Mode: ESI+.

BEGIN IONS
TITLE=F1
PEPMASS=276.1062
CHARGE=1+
84.0803 6 C5H10N+
85.0654 7
102.0907 5 C5H12NO+
112.0747 5 C6H10NO+
130.0854 7 C6H12NO2+
144.1006 100 C7H14NO2+
145.1083 8
148.0974 11
172.0925 8
177.0532 8 C10H9O3+
186.1073 4
190.1062 39 C8H16NO4+
191.1075 4
216.0845 4 C9H14NO5+
234.0970 8 C9H16NO6+
258.0977 12
276.1074 60 C11H18NO7+ precursor
END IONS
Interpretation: Composition C11H18NO7+; not identified further. Likely class: Carboxylic acids and derivatives. It comes off at 80 s.

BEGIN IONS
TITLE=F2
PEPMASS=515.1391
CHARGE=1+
85.0286 9 C4H5O2+
145.0381 8
159.0400 6
162.0530 13
163.0373 6 C9H7O3+
177.0536 12 C10H9O3+
191.0363 8
203.0856 6
205.0473 8 C11H9O4+
207.0654 6
217.0481 100 C12H9O4+
218.0533 9
219.0583 7
229.0477 9 C13H9O4+
247.0591 19 C13H11O5+
293.0632 39 C14H13O7+
294.0714 8
305.0643 39 C15H13O7+
312.0820 7
317.0647 6 C16H13O7+
335.0743 19 C16H15O8+
353.0854 83 C16H17O9+
354.0746 6
469.2047 6
512.2274 7
512.2773 10
513.0823 7
513.1556 43
END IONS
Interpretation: Composition C22H27O14+; not identified further. It comes off at 112 s.

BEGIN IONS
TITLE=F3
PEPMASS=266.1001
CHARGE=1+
84.0433 7 C4H6NO+
85.0289 4 C4H5O2+
91.0524 30 C7H7+
95.0836 5
102.0532 11 C4H8NO2+
110.9779 4
121.0629 6
124.9908 7
130.0481 100 C5H8NO3+
131.0519 6
142.9979 3
148.0581 50 C5H10NO4+
162.0518 21
177.0044 5
178.0062 5
184.0161 5
195.0179 4
202.0931 4
219.0483 10
220.0950 9 C12H14NO3+
228.0530 4
237.0779 4
240.0662 4
243.0626 4
248.0991 5
249.1129 4
254.0247 6
266.1019 32 C13H16NO5+ precursor
END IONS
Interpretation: Tentative: N-Phenylacetylglutamic acid (C13H15NO5, [M+H]+), O=C(O)CCC(NC(=O)Cc1ccccc1)C(=O)O, or a close isomer. (Organic acids and derivatives > Carboxylic acids and derivatives). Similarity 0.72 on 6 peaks. It comes off at 114 s.

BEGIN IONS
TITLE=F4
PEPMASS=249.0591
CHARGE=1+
81.0324 18 C5H5O+
85.0267 67 C4H5O2+
87.0072 10 C3H3O3+
97.0269 28 C5H5O2+
105.0146 22
109.0258 31
127.0372 100 C6H7O3+
129.0155 7
145.0230 5
145.0475 34 C6H9O4+
146.0391 5
147.0273 12 C5H7O5+
159.0279 37 C6H7O5+
171.0298 8
188.0641 5
189.0398 19
195.0294 5
206.0779 16
206.9837 5
213.0412 8
213.0800 4
225.0895 5
228.0679 11
230.0806 5
231.0491 48 C9H11O7+
232.0572 7
234.0730 8
249.0589 26 C9H13O8+ precursor
END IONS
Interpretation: Composition C9H13O8+; not identified further. May be an in-source fragment. It comes off at 121 s.

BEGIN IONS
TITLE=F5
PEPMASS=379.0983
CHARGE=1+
91.0520 4
107.0824 2
146.9967 2
148.0739 2
159.0002 2
189.0551 2
195.0185 2
202.0493 2
211.0864 3
212.1041 1
216.0965 2
234.0704 2
254.0980 1
257.7228 1
285.0948 1 C13H17O7+
286.1472 2
299.1112 2 C14H19O7+
317.1018 1
328.0617 2
332.0677 2
335.1063 15 C15H20NaO7+
337.9770 2
341.1080 2
341.1556 2
357.0939 2
370.0868 2
371.1175 1
379.0982 100
END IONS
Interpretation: Likely formula C16H20O9 ([M+Na]+, ion C16H20NaO9+). This ion alone may not settle the call. It comes off at 128 s.

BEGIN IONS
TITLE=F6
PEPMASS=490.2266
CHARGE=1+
119.0846 8 C9H11+
123.0802 5 C8H11O+
123.1148 6 C9H15+
147.1145 19
149.0556 5
149.0951 8 C10H13O+
151.0687 5
163.1100 10 C11H15O+
165.1241 8
177.0524 26 C10H9O3+
189.1251 81 C13H17O+
190.1301 9
191.1405 7 C13H19O+
207.0638 6 C11H11O4+
207.1369 100 C13H19O2+
208.1395 7
225.1474 42 C13H21O3+
226.1495 7
231.0526 5
243.1558 5 C13H23O4+
249.0601 14 C9H13O8+
259.0983 6
289.0513 21 C11H13O9+
455.2077 6
470.1936 5
487.2223 10
488.2015 9
488.7097 6
END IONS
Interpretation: Likely formula C22H32O11 ([M+NH4]+, ion C22H36NO11+). It comes off at 131 s.

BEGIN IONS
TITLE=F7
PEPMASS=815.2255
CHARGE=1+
127.0379 8 C6H7O3+
145.0473 5 C6H9O4+
307.1021 4
332.0549 8
347.0739 100 C17H15O8+
348.0780 16
653.1714 19
654.1720 9
811.4250 21
812.4413 6
815.2319 3
END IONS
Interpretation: Likely formula C35H42O22 ([M+H]+, ion C35H43O22+). It comes off at 149 s.
Ranked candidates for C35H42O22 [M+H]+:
- COc1cc(-c2oc3c(OC)c(O)cc(O)c3c(=O)c2OC2OC(COC(=O)CC(C)(O)CC(=O)OC3OC(CO)C(O)C(O)C3O)C(O)C(O)C2O)ccc1O (0.16)
- something else (0.84)

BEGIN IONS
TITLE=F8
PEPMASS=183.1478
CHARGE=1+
156.1372 96 C9H18NO+
157.1393 8
159.9676 4
183.1473 100 C10H19N2O+ precursor
END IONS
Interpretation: Likely formula C10H18N2O ([M+H]+, ion C10H19N2O+). It comes off at 173 s.

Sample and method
Source: Citrus sinensis
MS platform: maXis 4G
Study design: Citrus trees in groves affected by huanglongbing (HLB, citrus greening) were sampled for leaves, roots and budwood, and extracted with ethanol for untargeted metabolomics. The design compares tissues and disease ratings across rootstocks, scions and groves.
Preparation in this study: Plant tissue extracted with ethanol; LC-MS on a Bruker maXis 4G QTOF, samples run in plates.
This injection: material: Roots; strain: Temple; genotype: rootstock: Cleopatra Mandarin; hlb disease rating: 3.5
Project: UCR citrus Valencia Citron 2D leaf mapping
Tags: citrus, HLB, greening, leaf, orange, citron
